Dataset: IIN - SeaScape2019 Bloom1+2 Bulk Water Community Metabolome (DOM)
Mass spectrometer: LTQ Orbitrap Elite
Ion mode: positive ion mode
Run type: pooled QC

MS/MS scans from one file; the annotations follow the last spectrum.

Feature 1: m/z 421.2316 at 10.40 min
1. 146.9816;283 "C2H5NaO4P+"
2. 155.0100;21
3. 203.0437;91 "C6H13NaO4P+"
4. 221.0547;134 "C6H15NaO5P+"
5. 321.1432;677 "C12H27NaO6P+"
6. 421.2318;999 "precursor"
Feature 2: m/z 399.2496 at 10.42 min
1. 55.0540;52
2. 57.0702;145 "C4H9+"
3. 83.0852;211 "C6H11+"
4. 98.9840;106 "H4O4P+"
5. 101.0958;366 "C6H13O+"
6. 124.9993;64 "C2H6O4P+"
7. 143.0101;226 "C2H8O5P+"
8. 199.0728;999 "C6H16O5P+"
9. 243.0985;47 "C8H20O6P+"
10. 299.1615;185 "C12H28O6P+"
Feature 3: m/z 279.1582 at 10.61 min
1. 149.0231;999 "C8H5O3+"
2. 204.0437;89
3. 219.1009;64 "C13H15O3+ loss of C3H8O"
4. 219.1379;94 "C14H19O2+ loss of C2H4O2"
5. 233.1501;78
6. 234.1354;158
7. 243.1369;63 "C16H19O2+ loss of 2 H2O"
8. 251.0941;109
9. 261.1473;157 "C16H21O3+ loss of H2O"
10. 279.1595;245 "precursor"
Feature 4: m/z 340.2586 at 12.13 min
1. 96.0800;25
2. 114.0908;25
3. 209.1647;168 "C12H21N2O+"
4. 226.1897;20
5. 227.1750;144 "C12H23N2O2+"
6. 322.2482;999 "C18H32N3O2+ loss of H2O"
7. 340.2586;836 "precursor"
Feature 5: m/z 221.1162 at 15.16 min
1. 120.9807;57
2. 161.0958;140 "C11H13O+ loss of C2H4O2"
3. 165.0543;156 "C9H9O3+ loss of C4H8"
4. 175.1115;149 "C12H15O+ loss of CH2O2"
5. 179.1063;201 "C11H15O2+ loss of C2H2O"
6. 193.1218;62 "C12H17O2+ loss of CO"
7. 203.0698;71
8. 203.1062;206 "C13H15O2+ loss of H2O"
9. 203.1426;64
10. 221.1154;999 "precursor"
Feature 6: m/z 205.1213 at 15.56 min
1. 145.1010;61 "C11H13+ loss of C2H4O2"
2. 146.9611;61
3. 159.1167;102 "C12H15+ loss of CH2O2"
4. 160.0392;76
5. 163.1115;75 "C11H15O+ loss of C2H2O"
6. 176.9718;92
7. 177.0907;69 "C11H13O2+ loss of C2H4"
8. 187.0751;72
9. 187.1113;105 "C13H15O+ loss of H2O"
10. 205.1217;999 "precursor"
Feature 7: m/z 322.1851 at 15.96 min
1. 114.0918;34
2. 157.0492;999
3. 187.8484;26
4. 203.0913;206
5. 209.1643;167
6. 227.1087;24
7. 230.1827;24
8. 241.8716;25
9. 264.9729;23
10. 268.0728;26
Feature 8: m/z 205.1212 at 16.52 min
1. 145.1008;71 "C11H13+ loss of C2H4O2"
2. 159.1163;106 "C12H15+ loss of CH2O2"
3. 160.0386;53
4. 163.1114;69 "C11H15O+ loss of C2H2O"
5. 176.9712;42
6. 177.0900;55 "C11H13O2+ loss of C2H4"
7. 177.1265;61 "C12H17O+ loss of CO"
8. 187.0745;82
9. 187.1110;102 "C13H15O+ loss of H2O"
10. 205.1211;999 "precursor"

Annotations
1 (421.2316): Level 3: related to the [M+Na]+ ion of a known compound, CCCCOCCOP(=O)(OCCOCCCC)OCCOCCC(C)O, with -O (-15.9949 Da). That gives C18H39O7P ([M+Na]+). Treat the relationship as a lead only.
2 (399.2496): C18H39O7P, seen as [M+H]+. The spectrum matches Tri(butoxyethyl)phosphate, CCCCOCCOP(=O)(OCCOCCCC)OCCOCCCC (MSI level 2).
3 (279.1582): C16H23O4+; most likely C16H22O4 as [M+H]+. No structure assigned.
Possible structures for C16H22O4 [M+H]+ (probability): Dibutyl phthalate, CCCCOC(=O)c1ccccc1C(=O)OCCCC: 0.26; other: 0.74
4 (340.2586): C18H34N3O3+; most likely C18H33N3O3 as [M+H]+. No structure assigned.
Possible structures for C18H33N3O3 [M+H]+ (probability): O=C1CCCCCNC(=O)CCCCCNC(=O)CCCCCN1: 0.50; other: 0.50
5 (221.1162): Composition C13H17O3+; not identified further.
6 (205.1213): Composition C13H17O2+; not identified further.
7 (322.1851): Unassigned.
8 (205.1212): Composition C13H17O2+; not identified further. (p = 1.00)
